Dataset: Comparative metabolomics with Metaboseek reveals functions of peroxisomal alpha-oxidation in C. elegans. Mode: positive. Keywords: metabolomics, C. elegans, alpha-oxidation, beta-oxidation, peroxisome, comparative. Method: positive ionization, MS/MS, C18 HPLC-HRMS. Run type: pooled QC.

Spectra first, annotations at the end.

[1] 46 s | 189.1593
72.081 100 C4H10N+ (C5H11NO2 lost)
73.084 68
84.081 6 C5H10N+ (C4H11NO2 lost)
100.076 63 C5H10NO+ (C4H11NO lost)
101.079 62
117.102 8 C5H13N2O+ (C4H8O lost)
118.105 9
130.086 5 C6H12NO2+ (C3H9N lost)
172.152 33
[2] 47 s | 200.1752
70.065 6 C4H8N+ (C6H14N2O lost)
72.081 12 C4H10N+ (C6H12N2O lost)
84.081 100 C5H10N+ (C5H12N2O lost)
86.096 11 C5H12N+ (C5H10N2O lost)
100.076 29 C5H10NO+ (C5H12N2 lost)
110.096 16 C7H12N+ (C3H10N2O lost)
141.138 9 C8H17N2+ (C2H5NO lost)
179.209 4
[3] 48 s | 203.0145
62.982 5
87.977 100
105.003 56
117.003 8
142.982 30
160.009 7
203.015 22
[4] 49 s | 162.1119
60.081 38 C3H10N+ (C4H6O3 lost)
85.029 6 C4H5O2+ (C3H11NO lost)
102.091 8 C5H12NO+ (C2H4O2 lost)
103.039 31 C4H7O3+ (C3H9N lost)
162.112 100 C7H16NO3+ (precursor)
[5] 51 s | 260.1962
60.081 8 C3H10N+
72.081 19 C4H10N+ (C8H16N2O3 lost)
79.104 4
84.081 28 C5H10N+ (C7H16N2O3 lost)
86.097 15 C5H12N+ (C7H14N2O3 lost)
94.114 4
100.076 56 C5H10NO+ (C7H16N2O2 lost)
112.112 5 C7H14N+ (C5H12N2O3 lost)
129.102 11 C6H13N2O+ (C6H13NO2 lost)
130.086 13 C6H12NO2+ (C6H14N2O lost)
135.081 4
144.102 84 C7H14NO2+ (C5H12N2O lost)
147.112 15 C6H15N2O2+ (C6H11NO lost)
155.066 6
171.149 43 C9H19N2O+ (C3H7NO2 lost)
179.837 5
183.114 4
260.196 100 C12H26N3O3+ (precursor)
[6] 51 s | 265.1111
81.045 6 C4H5N2+ (C8H12N2OS lost)
84.081 6 C5H10N+ (C7H7N3OS lost)
86.097 15 C5H12N+ (C7H5N3OS lost)
122.071 100 C6H8N3+ (C6H9NOS lost)
144.047 31 C6H10NOS+ (C6H7N3 lost)
265.111 8 C12H17N4OS+ (precursor)
[7] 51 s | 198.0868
95.060 5 C5H7N2+ (C3H5NO3 lost)
110.071 100 C5H8N3+ histidine immonium
152.081 46 C7H10N3O+ (CH2O2 lost)
156.076 48 C6H10N3O2+ (C2H2O lost)
180.076 6 C8H10N3O2+ (H2O lost)
198.087 15 C8H12N3O3+ (precursor)
[8] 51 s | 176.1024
60.056 12
70.065 5 C4H8N+ (C2H6N2O3 lost)
71.049 29 C4H7O+ (C2H7N3O2 lost)
84.044 4 C4H6NO+ (C2H8N2O2 lost)
112.075 48
117.054 8 C5H9O3+ (CH5N3 lost)
130.086 43
130.097 69 C5H12N3O+ (CH2O2 lost)
134.081 14 C5H12NO3+ (CH2N2 lost)
158.081 14
176.103 100 C6H14N3O3+ (precursor)
[9] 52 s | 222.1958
86.097 23 C5H12N+ (C8H12N2 lost)
137.107 53 C8H13N2+ (C5H11N lost)
151.122 3 C9H15N2+ (C4H9N lost)
222.196 100 C13H24N3+ (precursor)
[10] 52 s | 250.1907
84.081 10 C5H10N+ (C9H14N2O lost)
86.096 84 C5H12N+ (C9H12N2O lost)
149.107 28 C9H13N2+ (C5H11NO lost)
165.102 40 C9H13N2O+ (C5H11N lost)
167.117 36 C9H15N2O+ (C5H9N lost)
250.191 100 C14H24N3O+ (precursor)
[11] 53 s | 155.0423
70.943 5
84.081 6
95.024 9 C4H3N2O+ (H5NaO2 lost)
96.081 10
112.037 93 C3H7NNaO2+ (HNCO lost)
113.034 11 C4H5N2O2+ (H3NaO lost)
116.100 5
137.070 5
138.016 16 C4H5NNaO3+ (NH3 lost)
138.091 4
142.999 5
155.042 100 C4H8N2NaO3+ (precursor)
[12] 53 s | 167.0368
57.034 35 C3H5O+ (C2H6O3S lost)
65.006 55 CH5OS+ (C4H6O3 lost)
85.028 18 C4H5O2+ (CH6O2S lost)
100.076 12
103.039 100 C4H7O3+ (CH4OS lost)
121.031 55 C4H9O2S+ (CH2O2 lost)
167.037 7 C5H11O4S+ (precursor)

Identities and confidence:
1 (189.1593): Composition C9H21N2O2+; not identified further. (p = 0.91)
2 (200.1752): Composition C10H22N3O+; not identified further. (p = 0.91)
3 (203.0145): Unknown.
4 (162.1119): Composition C7H16NO3+; not identified further.
5 (260.1962): Ion C12H26N3O3+, likely [M+H]+ of C12H25N3O3; structure open.
Structure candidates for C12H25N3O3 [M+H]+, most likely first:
CC(=O)NCCCNCCCCNCCC(=O)O (in silico) 0.22
none of these 0.78
6 (265.1111): Composition C12H17N4OS+; not identified further. (p = 1.00)
7 (198.0868): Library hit: N-Acetylhistidine; C8H11N3O3; [M+H]+; CC(=O)NC(Cc1cnc[nH]1)C(=O)O.
8 (176.1024): Ion C6H14N3O3+, likely [M+H]+ of C6H13N3O3; structure open. (p = 0.94).
Structure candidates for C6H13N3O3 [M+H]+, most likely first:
5-Guanidino-2-hydroxypentanoic acid, N=C(N)NCCCC(O)C(=O)O 0.19
none of these 0.81
9 (222.1958): Composition C13H24N3+; not identified further.
10 (250.1907): Ion C14H24N3O+, likely [M+H]+ of C14H23N3O; structure open. (p = 0.85)
11 (155.0423): Ion C4H8N2NaO3+, likely [M+Na]+ of C4H8N2O3; structure open.
Structure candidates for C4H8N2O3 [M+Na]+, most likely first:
2-(carbamoylamino)propanoic acid, CC(NC(N)=O)C(=O)O 0.12
none of these 0.88
12 (167.0368): Ion C5H11O4S+, likely [M+H]+ of C5H10O4S; structure open.
Structure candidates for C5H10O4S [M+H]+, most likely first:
2-hydroxy-4-methylsulfinylbutanoic acid, CS(=O)CCC(O)C(=O)O 0.33
none of these 0.67
